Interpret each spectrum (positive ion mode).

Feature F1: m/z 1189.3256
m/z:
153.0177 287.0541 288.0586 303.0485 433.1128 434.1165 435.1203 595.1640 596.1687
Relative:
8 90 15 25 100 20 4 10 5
Composition C54H61O30+; not identified further. Class: Flavonoids. tR 3.0 min.
Peaks:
- 433.1128 C21H21O10+
- 303.0485 C15H11O7+
- 287.0541 C15H11O6+
- 153.0177 C7H5O4+
Ranked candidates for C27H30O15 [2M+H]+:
- Kaempferol-3-O-glucoside-7-O-rhamnoside, CC1OC(Oc2cc(O)c3c(=O)c(OC4OC(CO)C(O)C(O)C4O)c(-c4ccc(O)cc4)oc3c2)C(O)C(O)C1O 0.30
- not listed 0.70

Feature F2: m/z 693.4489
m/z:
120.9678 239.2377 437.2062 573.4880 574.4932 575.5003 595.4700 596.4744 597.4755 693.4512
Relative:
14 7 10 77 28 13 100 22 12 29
Lipid PA 34:3 (C37H67O8P, [M+Na]+); chains and positions are not fixed. tR 11.8 min.
Peaks:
- 693.4512 C37H67NaO8P+ precursor
- 595.4700 C37H64NaO4+ loss of H3PO4
- 573.4880 C35H66NaO4+
- 437.2062 C21H35NaO6P+
- 239.2377 C16H31O+
- 120.9678 C2H2O4P+

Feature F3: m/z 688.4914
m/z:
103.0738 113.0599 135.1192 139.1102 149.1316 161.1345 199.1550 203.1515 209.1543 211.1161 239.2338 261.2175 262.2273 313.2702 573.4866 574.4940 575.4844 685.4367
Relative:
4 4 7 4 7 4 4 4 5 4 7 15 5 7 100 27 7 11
Composition C37H71NO8P+; not identified further. Class: Glycerophospholipids. tR 11.4 min.
Peaks:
- 574.4940 C33H69NO4P+
- 209.1543 C13H21O2+
- 149.1316 C11H17+
- 113.0599 C6H9O2+

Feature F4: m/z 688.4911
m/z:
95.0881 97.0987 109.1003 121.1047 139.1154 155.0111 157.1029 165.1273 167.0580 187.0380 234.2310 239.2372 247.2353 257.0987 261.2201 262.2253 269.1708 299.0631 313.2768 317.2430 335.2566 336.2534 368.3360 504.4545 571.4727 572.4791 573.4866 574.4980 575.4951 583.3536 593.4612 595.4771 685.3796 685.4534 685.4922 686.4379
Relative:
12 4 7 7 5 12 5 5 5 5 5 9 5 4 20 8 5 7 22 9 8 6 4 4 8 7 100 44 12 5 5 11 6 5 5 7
Composition C37H71NO8P+; not identified further. Class: Glycerophospholipids. tR 11.5 min.
Peaks:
- 574.4980 C33H69NO4P+
- 572.4791 C33H67NO4P+
- 336.2534 C20H34NO3+
- 335.2566 C21H35O3+
- 313.2768 C22H35N+•
- 261.2201 C18H29O+
- 239.2372 C16H31O+
- 187.0380 C11H7O3+
- 165.1273 C11H17O+
- 155.0111 C3H8O5P+
- 109.1003 C8H13+

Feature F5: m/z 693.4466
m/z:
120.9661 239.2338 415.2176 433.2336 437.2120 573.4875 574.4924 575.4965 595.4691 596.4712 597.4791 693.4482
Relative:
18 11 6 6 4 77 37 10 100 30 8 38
Lipid PA 34:3 (C37H67O8P, [M+Na]+); chains and positions are not fixed. tR 12.1 min.
Peaks:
- 595.4691 C37H64NaO4+ loss of H3PO4
- 573.4875 C35H66NaO4+

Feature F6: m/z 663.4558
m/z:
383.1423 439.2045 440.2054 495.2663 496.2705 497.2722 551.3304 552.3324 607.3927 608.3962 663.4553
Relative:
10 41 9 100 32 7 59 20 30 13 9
[M+H]+ of Tris(2,4-di-tert-butylphenyl)phosphate (C42H63O4P); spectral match. CC(C)(C)c1ccc(OP(=O)(Oc2ccc(C(C)(C)C)cc2C(C)(C)C)Oc2ccc(C(C)(C)C)cc2C(C)(C)C)c(C(C)(C)C)c1. (Organic acids and derivatives > Organic phosphoric acids and derivatives). tR 10.3 min.
Peaks:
- 663.4553 C42H64O4P+ precursor
- 607.3927 C38H56O4P+ loss of C4H8
- 551.3304 C34H48O4P+
- 495.2663 C30H40O4P+
- 439.2045 C26H32O4P+
- 383.1423 C22H24O4P+

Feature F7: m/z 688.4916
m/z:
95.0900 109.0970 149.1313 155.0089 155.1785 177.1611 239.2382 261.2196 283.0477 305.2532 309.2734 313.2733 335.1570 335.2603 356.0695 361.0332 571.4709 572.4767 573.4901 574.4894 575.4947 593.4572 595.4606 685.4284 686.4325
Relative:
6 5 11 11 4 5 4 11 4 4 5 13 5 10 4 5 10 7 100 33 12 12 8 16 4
Composition C37H71NO8P+; not identified further. Class: Glycerophospholipids. tR 10.8 min.
Peaks:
- 593.4572 C35H64NO4P+•
- 572.4767 C33H67NO4P+
- 313.2733 C19H37O3+
- 261.2196 C18H29O+
- 155.1785 C11H23+
- 149.1313 C11H17+

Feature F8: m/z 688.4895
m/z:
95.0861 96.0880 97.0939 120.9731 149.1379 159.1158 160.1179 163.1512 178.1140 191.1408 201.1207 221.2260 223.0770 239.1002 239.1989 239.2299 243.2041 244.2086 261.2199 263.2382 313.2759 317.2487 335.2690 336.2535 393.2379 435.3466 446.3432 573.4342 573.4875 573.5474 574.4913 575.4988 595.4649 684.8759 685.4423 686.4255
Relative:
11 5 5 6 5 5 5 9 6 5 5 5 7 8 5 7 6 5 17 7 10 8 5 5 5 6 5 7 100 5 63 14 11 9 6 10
Composition C37H71NO8P+; not identified further. Class: Glycerophospholipids. tR 12.0 min.
Peaks:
- 574.4913 C33H69NO4P+
- 435.3466 C27H47O4+
- 393.2379 C19H38O6P+
- 336.2535 C20H34NO3+
- 335.2690 C18H40O3P+
- 317.2487 C21H33O2+
- 263.2382 C18H31O+
- 261.2199 C18H29O+
- 239.1989 C15H27O2+
- 221.2260 C16H29+
- 159.1158 C12H15+
- 95.0861 C7H11+

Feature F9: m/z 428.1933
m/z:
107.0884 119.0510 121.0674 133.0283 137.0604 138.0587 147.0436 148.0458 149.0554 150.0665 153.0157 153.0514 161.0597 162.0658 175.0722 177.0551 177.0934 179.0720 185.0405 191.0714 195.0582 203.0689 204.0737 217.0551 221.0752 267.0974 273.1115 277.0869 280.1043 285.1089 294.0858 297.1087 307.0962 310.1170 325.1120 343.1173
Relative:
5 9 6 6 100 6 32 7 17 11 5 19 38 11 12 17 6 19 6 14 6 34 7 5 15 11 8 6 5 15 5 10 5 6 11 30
Likely formula C20H26O9 ([M+NH4]+, ion C20H30NO9+). tR 1.3 min.
Peaks:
- 343.1173 C19H19O6+ loss of CH11NO3
- 217.0551 C5H13O9+
- 203.0689 C12H11O3+
- 191.0714 C14H9N+•
- 179.0720 C13H9N+•
- 177.0551 C10H9O3+
- 161.0597 C10H9O2+
- 150.0665 C9H10O2+•
- 147.0436 C9H7O2+
- 137.0604 C8H9O2+
- 133.0283 C8H5O2+
Ranked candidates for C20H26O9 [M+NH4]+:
- COc1cc(C(O)C(CO)Oc2ccc(C(O)C(O)CO)cc2OC)ccc1O 0.49
- not listed 0.51

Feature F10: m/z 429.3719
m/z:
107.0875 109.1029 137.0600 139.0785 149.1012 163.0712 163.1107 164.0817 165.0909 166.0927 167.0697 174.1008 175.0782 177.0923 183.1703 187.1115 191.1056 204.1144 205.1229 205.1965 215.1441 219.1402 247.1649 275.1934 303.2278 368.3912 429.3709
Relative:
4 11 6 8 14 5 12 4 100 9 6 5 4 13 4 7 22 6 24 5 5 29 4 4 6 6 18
Composition C29H49O2+; not identified further. tR 9.5 min.
Peaks:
- 429.3709 C29H49O2+ precursor
- 215.1441 C15H19O+
- 205.1229 C13H17O2+
- 191.1056 C12H15O2+
- 187.1115 C13H15O+
- 165.0909 C10H13O2+
- 163.1107 C11H15O+
- 137.0600 C8H9O2+

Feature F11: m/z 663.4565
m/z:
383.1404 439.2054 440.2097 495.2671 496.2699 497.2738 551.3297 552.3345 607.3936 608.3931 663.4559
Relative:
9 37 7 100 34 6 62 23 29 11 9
C42H63O4P, seen as [M+H]+. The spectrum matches Tris(2,4-di-tert-butylphenyl)phosphate, CC(C)(C)c1ccc(OP(=O)(Oc2ccc(C(C)(C)C)cc2C(C)(C)C)Oc2ccc(C(C)(C)C)cc2C(C)(C)C)c(C(C)(C)C)c1 (MSI level 2). (Organic phosphoric acids and derivatives). tR 10.3 min.
Peaks:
- 663.4559 C42H64O4P+ precursor
- 607.3936 C38H56O4P+ loss of C4H8
- 551.3297 C34H48O4P+
- 495.2671 C30H40O4P+
- 439.2054 C26H32O4P+
- 383.1404 C22H24O4P+

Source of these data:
Organism or sample type: Acer (maple)
MS platform: maXis
Material: maple leaves
Extract: DCM:MeOH 2:1
Method: maXis Q-TOF, C18, positive ESI
Title: 3DAtta texana fungus garden
Accession: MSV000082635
